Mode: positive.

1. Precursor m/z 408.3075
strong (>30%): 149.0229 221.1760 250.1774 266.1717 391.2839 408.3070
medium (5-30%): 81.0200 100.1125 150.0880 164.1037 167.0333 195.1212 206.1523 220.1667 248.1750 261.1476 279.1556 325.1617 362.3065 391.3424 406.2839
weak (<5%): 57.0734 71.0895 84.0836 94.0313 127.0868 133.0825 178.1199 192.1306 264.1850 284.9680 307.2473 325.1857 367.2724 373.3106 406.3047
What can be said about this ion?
Unknown. Retention time: 3.0 min.

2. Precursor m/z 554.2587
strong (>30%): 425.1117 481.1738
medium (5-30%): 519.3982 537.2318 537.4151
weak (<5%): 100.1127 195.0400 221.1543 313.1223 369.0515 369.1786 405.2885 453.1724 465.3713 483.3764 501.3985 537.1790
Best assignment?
The ion is best explained as C22H42Cl2N7O5+. Retention time: 1.0 min.
Peaks:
  537.2318 C22H39Cl2N6O5+ (NH3 lost)
  481.1738 C18H31Cl2N6O5+ (C4H11N lost)
  425.1117 C14H23Cl2N6O5+

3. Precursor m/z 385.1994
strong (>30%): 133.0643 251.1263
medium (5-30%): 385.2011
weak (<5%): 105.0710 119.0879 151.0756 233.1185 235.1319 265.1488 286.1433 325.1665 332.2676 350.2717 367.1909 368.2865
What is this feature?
The ion is C23H29O5+. (p = 0.99). Retention time: 1.0 min.
Peaks:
  385.2011 C23H29O5+ precursor
  251.1263 C14H19O4+
  133.0643 C9H9O+

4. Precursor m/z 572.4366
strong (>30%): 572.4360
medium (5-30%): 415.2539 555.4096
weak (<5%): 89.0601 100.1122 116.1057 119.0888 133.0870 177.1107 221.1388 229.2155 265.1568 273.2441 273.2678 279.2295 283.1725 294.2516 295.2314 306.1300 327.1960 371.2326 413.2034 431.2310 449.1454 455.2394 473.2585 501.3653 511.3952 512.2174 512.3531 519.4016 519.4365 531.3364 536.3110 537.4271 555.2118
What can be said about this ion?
Ion C28H62NO10+, likely [M+NH4]+ of C28H58O10; structure open. Likely class: Organooxygen compounds. (p = 0.93). Retention time: 1.0 min.
Structure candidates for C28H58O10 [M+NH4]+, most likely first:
  CCCCCCCCCCOCCOCCOCCOCCOCCOCCOCCOCCOCCO, p=52%
  CC(C)CCCCCCCOCCOCCOCCOCCOCCOCCOCCOCCOCCO, p=6%
  none of these, p=42%
Peaks:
  572.4360 C28H62NO10+ precursor
  555.4096 C28H59O10+ (NH3 lost)
  415.2539 C18H39O10+
  273.2441 C16H33O3+
  229.2155 C14H29O2+
  221.1388 C10H21O5+
  133.0870 C6H13O3+
  89.0601 C4H9O2+

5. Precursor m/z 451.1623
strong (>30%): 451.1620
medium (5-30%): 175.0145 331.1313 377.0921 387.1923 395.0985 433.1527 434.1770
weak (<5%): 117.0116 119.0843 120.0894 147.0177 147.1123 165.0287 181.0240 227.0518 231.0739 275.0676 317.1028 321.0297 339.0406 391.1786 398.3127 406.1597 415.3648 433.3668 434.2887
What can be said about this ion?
Formula only (level 4): ion C21H20FN8O3+; adduct uncertain. Retention time: 0.9 min.
Peaks:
  451.1620 C21H20FN8O3+ precursor
  433.1527 C21H18FN8O2+ (H2O lost)
  406.1597 C20H20N7O3+ (CFN lost)
  395.0985 C17H12FN8O3+ (C4H8 lost)
  227.0518 C14H8FO2+
  165.0287 C7H5N2O3+

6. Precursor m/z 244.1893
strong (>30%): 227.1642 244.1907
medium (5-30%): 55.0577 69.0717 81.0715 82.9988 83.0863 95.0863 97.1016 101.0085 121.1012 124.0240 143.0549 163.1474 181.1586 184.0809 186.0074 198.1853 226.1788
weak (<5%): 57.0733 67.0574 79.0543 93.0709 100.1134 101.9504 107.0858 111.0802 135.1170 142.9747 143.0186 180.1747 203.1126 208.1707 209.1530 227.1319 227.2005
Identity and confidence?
The ion is C13H26NO3+. (p = 1.00). Retention time: 3.3 min.
Structure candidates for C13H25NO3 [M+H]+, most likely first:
  13-amino-13-oxotridecanoic acid, NC(=O)CCCCCCCCCCCC(=O)O (in silico), p=11%
  none of these, p=89%
Peaks:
  244.1907 C13H26NO3+ precursor
  227.1642 C13H23O3+ (NH3 lost)
  226.1788 C13H24NO2+ (H2O lost)
  209.1530 C13H21O2+ (H2O + NH3 lost)
  208.1707 C13H22NO+ (2 H2O lost)
  198.1853 C12H24NO+ (CH2O2 lost)
  181.1586 C12H21O+ (CH5NO2 lost)
  180.1747 C12H22N+ (CH2O2 + H2O lost)
  163.1474 C12H19+ (CH7NO3 lost)
  135.1170 C10H15+
  121.1012 C9H13+
  111.0802 C7H11O+
  107.0858 C8H11+
  97.1016 C7H13+
  95.0863 C7H11+
  93.0709 C7H9+
  83.0863 C6H11+
  79.0543 C6H7+

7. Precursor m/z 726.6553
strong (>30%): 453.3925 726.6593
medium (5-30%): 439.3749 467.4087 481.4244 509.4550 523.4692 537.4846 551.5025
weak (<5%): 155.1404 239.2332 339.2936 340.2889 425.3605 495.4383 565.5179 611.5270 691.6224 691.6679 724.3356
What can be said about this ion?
Ion formula probably C44H88NO6+. Retention time: 9.5 min.
Peaks:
  726.6593 C44H88NO6+ precursor
  565.5179 C36H69O4+
  551.5025 C35H67O4+
  537.4846 C34H65O4+
  523.4692 C33H63O4+
  509.4550 C32H61O4+
  495.4383 C31H59O4+
  481.4244 C30H57O4+
  467.4087 C29H55O4+
  453.3925 C28H53O4+
  425.3605 C26H49O4+

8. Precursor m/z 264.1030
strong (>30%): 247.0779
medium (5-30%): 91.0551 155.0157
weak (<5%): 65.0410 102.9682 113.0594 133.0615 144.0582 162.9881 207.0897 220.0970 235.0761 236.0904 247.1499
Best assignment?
The ion is C14H18NO2S+. (p = 0.98). Retention time: 0.6 min.
Peaks:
  247.0779 C14H15O2S+ (NH3 lost)
  155.0157 C7H7O2S+
  91.0551 C7H7+

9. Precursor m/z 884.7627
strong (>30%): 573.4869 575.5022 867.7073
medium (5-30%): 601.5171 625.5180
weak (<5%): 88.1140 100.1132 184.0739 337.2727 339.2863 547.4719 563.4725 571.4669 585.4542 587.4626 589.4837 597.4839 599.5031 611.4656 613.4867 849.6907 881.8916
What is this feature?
Ion C56H102NO6+, likely [M+NH4]+ of C56H98O6; structure open. Likely class: Glycerolipids. (p = 0.99). Retention time: 9.4 min.
Peaks:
  625.5180 C41H69O4+
  601.5171 C39H69O4+
  575.5022 C37H67O4+
  573.4869 C37H65O4+

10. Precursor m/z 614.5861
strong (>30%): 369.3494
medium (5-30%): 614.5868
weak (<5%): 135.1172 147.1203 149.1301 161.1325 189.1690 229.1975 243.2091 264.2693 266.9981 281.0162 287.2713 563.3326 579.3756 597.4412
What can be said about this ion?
Lipid: CE 14:0 (C41H72O2, [M+NH4]+). Retention time: 10.6 min.
Peaks:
  614.5868 C41H76NO2+ precursor
  369.3494 C27H45+

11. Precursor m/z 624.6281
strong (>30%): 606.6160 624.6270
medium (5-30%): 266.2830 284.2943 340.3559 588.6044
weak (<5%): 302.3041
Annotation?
Lipid Cer 40:0;O2 (C40H81NO3, [M+H]+); chains and positions are not fixed. (p = 1.00). Retention time: 8.5 min.
Peaks:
  624.6270 C40H82NO3+ precursor
  606.6160 C40H80NO2+ (H2O lost)
  588.6044 C40H78NO+ (2 H2O lost)
  340.3559 C22H46NO+
  284.2943 C18H38NO+
  266.2830 C18H36N+

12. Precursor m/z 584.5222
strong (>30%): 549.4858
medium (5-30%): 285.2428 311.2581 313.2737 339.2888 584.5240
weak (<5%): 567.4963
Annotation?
Ion C35H70NO5+, likely [M+NH4]+ of C35H66O5; structure open. Likely class: Glycerolipids. (p = 1.00). Retention time: 7.4 min.
Peaks:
  584.5240 C35H70NO5+ precursor
  567.4963 C35H67O5+ (NH3 lost)
  549.4858 C35H65O4+ (H2O + NH3 lost)
  339.2888 C21H39O3+
  313.2737 C19H37O3+
  311.2581 C19H35O3+
  285.2428 C17H33O3+

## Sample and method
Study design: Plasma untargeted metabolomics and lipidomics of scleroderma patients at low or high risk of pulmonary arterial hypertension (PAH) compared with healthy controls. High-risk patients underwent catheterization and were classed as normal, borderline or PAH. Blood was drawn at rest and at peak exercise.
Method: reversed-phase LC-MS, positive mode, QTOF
Run type: pooled QC
Data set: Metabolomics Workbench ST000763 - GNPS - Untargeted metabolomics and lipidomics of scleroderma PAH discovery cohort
